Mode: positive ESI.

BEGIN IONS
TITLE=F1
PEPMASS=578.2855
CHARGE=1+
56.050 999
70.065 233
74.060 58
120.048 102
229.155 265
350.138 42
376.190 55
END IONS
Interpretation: Fragment formulas: 229.155 C11H21N2O3+, 120.048 C4H10NOS+, 70.065 C4H8N+, 56.050 C3H6N+. Ion C24H44N5O9S+, likely [M+H]+ of C24H43N5O9S; structure open. Class: Polypeptides. (p = 0.99). Retention time: 2.1 min.
Possible structures for C24H43N5O9S [M+H]+ (probability): CC(C)CC(NC(=O)C1CCCN1C(=O)C(CCS(C)=O)NC(=O)C(NC(=O)C(N)C(C)O)C(C)O)C(=O)O (in silico) (0.10); CCC(C)C(NC(=O)C1CCCN1C(=O)C(CCS(C)=O)NC(=O)C(NC(=O)C(N)C(C)O)C(C)O)C(=O)O (in silico) (0.03); none of these (0.87)

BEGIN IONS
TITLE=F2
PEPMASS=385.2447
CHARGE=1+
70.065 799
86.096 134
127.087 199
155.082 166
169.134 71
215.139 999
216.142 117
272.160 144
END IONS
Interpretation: Ion C18H33N4O5+, likely [M+H]+ of C18H32N4O5; structure open. Class: Polypeptides. (p = 0.99). Retention time: 2.3 min.
Possible structures for C18H32N4O5 [M+H]+ (probability): CC(C)CC(N)C(=O)NCC(=O)N1CCCC1C(=O)NC(C(=O)O)C(C)C (in silico) (0.11); CCC(C)C(N)C(=O)NCC(=O)N1CCCC1C(=O)NC(C(=O)O)C(C)C (in silico) (0.09); none of these (0.80)

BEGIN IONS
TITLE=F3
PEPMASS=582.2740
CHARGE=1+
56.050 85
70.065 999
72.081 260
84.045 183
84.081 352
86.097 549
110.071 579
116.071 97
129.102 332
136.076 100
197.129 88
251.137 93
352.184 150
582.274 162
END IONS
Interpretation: Ion C24H41N5NaO10+, likely [M+Na]+ of C24H41N5O10; structure open. Class: Polypeptides. Another ion of the same compound would help confirm this. (p = 0.93). Retention time: 2.2 min.

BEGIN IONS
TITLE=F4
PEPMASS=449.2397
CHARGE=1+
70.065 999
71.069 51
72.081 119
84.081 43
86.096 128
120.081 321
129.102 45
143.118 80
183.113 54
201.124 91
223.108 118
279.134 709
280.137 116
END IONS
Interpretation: Ion C22H33N4O6+, likely [M+H]+ of C22H32N4O6; structure open. Class: Polypeptides. (p = 0.99). Retention time: 2.2 min.

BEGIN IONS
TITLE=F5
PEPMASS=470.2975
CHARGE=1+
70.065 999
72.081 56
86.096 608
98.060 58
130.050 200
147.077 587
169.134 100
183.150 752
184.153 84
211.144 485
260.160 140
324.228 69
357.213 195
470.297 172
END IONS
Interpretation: Ion C22H40N5O6+, likely [M+H]+ of C22H39N5O6; structure open. Class: Polypeptides. (p = 0.99). Retention time: 2.2 min.

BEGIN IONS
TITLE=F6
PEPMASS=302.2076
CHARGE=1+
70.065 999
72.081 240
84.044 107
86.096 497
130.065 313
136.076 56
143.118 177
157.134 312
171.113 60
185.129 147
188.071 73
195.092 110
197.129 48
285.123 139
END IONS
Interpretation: Ion C14H28N3O4+, likely [M+H]+ of C14H27N3O4; structure open. (p = 0.93). Retention time: 2.2 min.

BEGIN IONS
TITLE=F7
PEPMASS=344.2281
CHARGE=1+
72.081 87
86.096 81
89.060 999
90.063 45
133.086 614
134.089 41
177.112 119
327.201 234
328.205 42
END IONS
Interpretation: Best structure, with high confidence: heptaethylene glycol, OCCOCCOCCOCCOCCOCCOCCO (C14H30O8, [M+NH4]+). (p = 0.95). Retention time: 2.2 min.
Possible structures for C14H30O8 [M+NH4]+ (probability): heptaethylene glycol, OCCOCCOCCOCCOCCOCCOCCO (0.95); none of these (0.05)

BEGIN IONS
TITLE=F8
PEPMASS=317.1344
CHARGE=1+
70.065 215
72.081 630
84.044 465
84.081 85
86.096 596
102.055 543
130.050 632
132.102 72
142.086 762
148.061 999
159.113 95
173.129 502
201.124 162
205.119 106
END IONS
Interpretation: Peaks explained: 148.061 C5H10NO4+, 142.086 C7H12NO2+. Ion C13H21N2O7+, likely [M+H]+ of C13H20N2O7; structure open. Class: Carboxylic acids and derivatives. (p = 0.96). Retention time: 2.2 min.

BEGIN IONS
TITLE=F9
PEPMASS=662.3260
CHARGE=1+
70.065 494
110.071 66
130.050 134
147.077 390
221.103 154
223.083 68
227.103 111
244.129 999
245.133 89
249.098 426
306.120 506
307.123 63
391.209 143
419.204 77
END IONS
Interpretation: Main product ions: 249.098 C11H13N4O3+, 244.129 C10H18N3O4+, 221.103 C10H13N4O2+, 147.077 C5H11N2O3+, 130.050 C5H8NO3+, 70.065 C4H8N+. Ion C29H44N9O9+, likely [M+H]+ of C29H43N9O9; structure open. Class: Polypeptides. (p = 0.95). Retention time: 2.1 min.
Possible structures for C29H43N9O9 [M+H]+ (probability): CCC(C)C(NC(=O)CNC(=O)C(Cc1cnc[nH]1)NC(=O)C1CCC(=O)N1)C(=O)N1CCCC1C(=O)NC(CCC(N)=O)C(=O)O (in silico) (0.08); CC(C)CC(NC(=O)CNC(=O)C(Cc1cnc[nH]1)NC(=O)C1CCC(=O)N1)C(=O)N1CCCC1C(=O)NC(CCC(N)=O)C(=O)O (in silico) (0.03); none of these (0.89)

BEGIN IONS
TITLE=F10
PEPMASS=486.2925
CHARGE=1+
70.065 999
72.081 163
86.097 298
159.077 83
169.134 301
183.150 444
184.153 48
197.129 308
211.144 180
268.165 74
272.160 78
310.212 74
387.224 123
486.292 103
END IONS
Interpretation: Assigned ions: 197.129 C10H17N2O2+, 183.150 C10H19N2O+, 169.134 C9H17N2O+, 70.065 C4H8N+. Ion C22H40N5O7+, likely [M+H]+ of C22H39N5O7; structure open. (p = 0.99). Retention time: 2.1 min.
Possible structures for C22H39N5O7 [M+H]+ (probability): CC(C)CC(NC(=O)C1CCCN1C(=O)C(N)C(C)C)C(=O)NCC(=O)NC(C(=O)O)C(C)O (in silico) (0.12); none of these (0.88)

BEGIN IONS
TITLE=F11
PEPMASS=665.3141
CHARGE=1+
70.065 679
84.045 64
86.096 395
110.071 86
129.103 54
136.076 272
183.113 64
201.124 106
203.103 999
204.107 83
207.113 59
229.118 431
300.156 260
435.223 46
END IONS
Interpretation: Ion C30H45N6O11+, likely [M+H]+ of C30H44N6O11; structure open. Class: Polypeptides. (p = 0.98). Retention time: 2.3 min.
Possible structures for C30H44N6O11 [M+H]+ (probability): CC(C)CC(N)C(=O)NC(CC(=O)O)C(=O)NC(C)C(=O)NC(Cc1ccc(O)cc1)C(=O)N1CCCC1C(=O)NC(CO)C(=O)O (in silico) (0.14); none of these (0.86)

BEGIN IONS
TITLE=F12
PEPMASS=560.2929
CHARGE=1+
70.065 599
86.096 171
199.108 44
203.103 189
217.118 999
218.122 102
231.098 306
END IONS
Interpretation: Fragment formulas: 217.118 C9H17N2O4+, 70.065 C4H8N+. Ion C24H42N5O10+, likely [M+H]+ of C24H41N5O10; structure open. (p = 0.98). Retention time: 2.2 min.
Possible structures for C24H41N5O10 [M+H]+ (probability): CCC(C)C(NC(=O)C(CCC(=O)O)NC(=O)C(N)C(C)O)C(=O)N1CCCC1C(=O)NC(C(=O)O)C(C)O (in silico) (0.20); none of these (0.80)

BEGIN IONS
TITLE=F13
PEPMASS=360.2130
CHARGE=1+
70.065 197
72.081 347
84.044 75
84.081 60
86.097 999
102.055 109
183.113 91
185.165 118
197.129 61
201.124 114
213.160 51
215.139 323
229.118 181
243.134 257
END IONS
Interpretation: Ion C16H30N3O6+, likely [M+H]+ of C16H29N3O6; structure open. (p = 0.98). Retention time: 2.3 min.
Possible structures for C16H29N3O6 [M+H]+ (probability): Ile-Glu-Val, CCC(C)C(N)C(=O)NC(CCC(=O)O)C(=O)NC(C(=O)O)C(C)C (0.43); Leu-Glu-Val, CC(C)CC(N)C(=O)NC(CCC(=O)O)C(=O)NC(C(=O)O)C(C)C (0.09); none of these (0.48)

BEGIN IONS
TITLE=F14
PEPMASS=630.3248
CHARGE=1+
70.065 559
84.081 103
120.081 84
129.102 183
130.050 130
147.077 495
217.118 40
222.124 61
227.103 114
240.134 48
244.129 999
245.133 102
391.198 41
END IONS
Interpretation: Assigned ions: 244.129 C10H18N3O4+, 147.077 C5H11N2O3+, 70.065 C4H8N+. Ion C30H44N7O8+, likely [M+H]+ of C30H43N7O8; structure open. (p = 0.99). Retention time: 2.3 min.
Possible structures for C30H43N7O8 [M+H]+ (probability): NCCCCC(NC(=O)C1CCC(=O)N1)C(=O)NC(Cc1ccccc1)C(=O)N1CCCC1C(=O)NC(CCC(N)=O)C(=O)O (in silico) (0.23); none of these (0.77)

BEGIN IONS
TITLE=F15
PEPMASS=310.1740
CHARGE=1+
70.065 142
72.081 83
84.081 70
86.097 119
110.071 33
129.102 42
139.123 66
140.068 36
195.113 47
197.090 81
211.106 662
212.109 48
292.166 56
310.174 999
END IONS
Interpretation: Peaks explained: 211.106 C8H16N2NaO3+, 86.097 C5H12N+, 70.065 C4H8N+. Ion C13H25N3NaO4+, likely [M+Na]+ of C13H25N3O4; structure open. (p = 0.99). Retention time: 2.1 min.
Possible structures for C13H25N3O4 [M+Na]+ (probability): Ile-Gly-Val, CCC(C)C(N)C(=O)NCC(=O)NC(C(=O)O)C(C)C (0.34); none of these (0.66)

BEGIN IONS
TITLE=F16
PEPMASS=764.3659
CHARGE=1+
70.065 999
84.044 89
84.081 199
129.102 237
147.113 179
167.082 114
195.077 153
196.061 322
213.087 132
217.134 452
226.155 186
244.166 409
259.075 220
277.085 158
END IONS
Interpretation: Ion C35H54N7O10S+, likely [M+H]+ of C35H53N7O10S; structure open. Class: Polypeptides. (p = 0.94). Retention time: 2.1 min.
Possible structures for C35H53N7O10S [M+H]+ (probability): CS(=O)CCC(NC(=O)C(N)CCC(=O)O)C(=O)N1CCCC1C(=O)NC(Cc1ccccc1)C(=O)N1CCCC1C(=O)NC(CCCCN)C(=O)O (in silico) (0.10); none of these (0.90)

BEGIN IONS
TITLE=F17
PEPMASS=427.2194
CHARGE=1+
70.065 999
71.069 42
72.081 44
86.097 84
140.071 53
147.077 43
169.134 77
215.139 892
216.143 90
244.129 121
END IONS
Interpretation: Ion C19H31N4O7+, likely [M+H]+ of C19H30N4O7; structure open. (p = 0.96). Retention time: 2.1 min.

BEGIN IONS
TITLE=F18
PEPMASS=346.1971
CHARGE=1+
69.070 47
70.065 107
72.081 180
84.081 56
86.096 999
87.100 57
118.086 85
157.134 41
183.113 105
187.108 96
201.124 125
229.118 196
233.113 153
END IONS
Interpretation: Fragment formulas: 229.118 C10H17N2O4+, 86.096 C5H12N+, 72.081 C4H10N+. Ion C15H28N3O6+, likely [M+H]+ of C15H27N3O6; structure open. (p = 0.99). Retention time: 2.2 min.
Possible structures for C15H27N3O6 [M+H]+ (probability): Ile-Asp-Val, CCC(C)C(N)C(=O)NC(CC(=O)O)C(=O)NC(C(=O)O)C(C)C (0.48); Leu-Asp-Val, CC(C)CC(N)C(=O)NC(CC(=O)O)C(=O)NC(C(=O)O)C(C)C (0.17); none of these (0.35)

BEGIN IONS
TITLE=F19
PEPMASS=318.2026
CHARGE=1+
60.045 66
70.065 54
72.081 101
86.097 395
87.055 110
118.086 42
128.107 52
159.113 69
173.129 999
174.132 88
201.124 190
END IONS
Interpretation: Fragments: 201.124 C9H17N2O3+, 173.129 C8H17N2O2+, 86.097 C5H12N+. Ion C14H28N3O5+, likely [M+H]+ of C14H27N3O5; structure open. Class: Carboxylic acids and derivatives. (p = 0.99). Retention time: 2.1 min.
Possible structures for C14H27N3O5 [M+H]+ (probability): Ser-Ile-Val, CCC(C)C(NC(=O)C(N)CO)C(=O)NC(C(=O)O)C(C)C (0.35); Ser-Leu-Val, CC(C)CC(NC(=O)C(N)CO)C(=O)NC(C(=O)O)C(C)C (0.11); none of these (0.54)

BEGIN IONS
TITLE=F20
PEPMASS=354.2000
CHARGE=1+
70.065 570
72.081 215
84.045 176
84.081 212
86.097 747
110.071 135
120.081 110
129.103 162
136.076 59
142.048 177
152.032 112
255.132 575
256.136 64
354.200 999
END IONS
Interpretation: Ion C15H29N3NaO5+, likely [M+Na]+ of C15H29N3O5; structure open. (p = 0.96). Retention time: 2.2 min.

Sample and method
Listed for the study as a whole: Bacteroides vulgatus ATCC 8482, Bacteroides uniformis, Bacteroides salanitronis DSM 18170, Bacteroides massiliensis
Instrument: Q Exactive
Preparation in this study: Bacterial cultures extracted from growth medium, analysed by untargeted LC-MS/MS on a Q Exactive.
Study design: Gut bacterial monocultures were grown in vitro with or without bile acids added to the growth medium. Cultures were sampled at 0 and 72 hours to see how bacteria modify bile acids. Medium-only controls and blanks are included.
This injection: treatment: no bile acids (control); time: 0 h; material: bacterial culture; strain: Lactobacillus johnsonii
Project: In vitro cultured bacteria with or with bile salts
Tags: Bile acids, Mono-culture
MassIVE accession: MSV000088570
